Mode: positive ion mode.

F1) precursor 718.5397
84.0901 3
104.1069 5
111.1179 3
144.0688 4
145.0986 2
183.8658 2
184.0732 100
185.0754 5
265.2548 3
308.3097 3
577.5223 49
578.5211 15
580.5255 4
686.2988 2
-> The ion is C39H77NO8P+. Class: Glycerophospholipids. Eluted at 663 s.
Peak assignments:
- 104.1069 C5H14NO+

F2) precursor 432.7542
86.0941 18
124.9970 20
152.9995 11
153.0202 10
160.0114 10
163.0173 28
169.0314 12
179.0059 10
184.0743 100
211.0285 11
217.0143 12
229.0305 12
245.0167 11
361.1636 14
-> No annotation. Eluted at 637 s.

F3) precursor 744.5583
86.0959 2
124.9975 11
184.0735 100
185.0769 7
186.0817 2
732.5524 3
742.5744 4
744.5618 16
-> The ion is C41H79NO8P+. Class: Glycerophospholipids. Eluted at 637 s.

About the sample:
Source: Homo sapiens
Mass spectrometer: maXis 4G
Preparation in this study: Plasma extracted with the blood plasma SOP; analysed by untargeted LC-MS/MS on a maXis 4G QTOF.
Sample metadata: material: blood plasma; clinical group: liver cirrhosis
Study: Nobel twin study blood plasma
Accession: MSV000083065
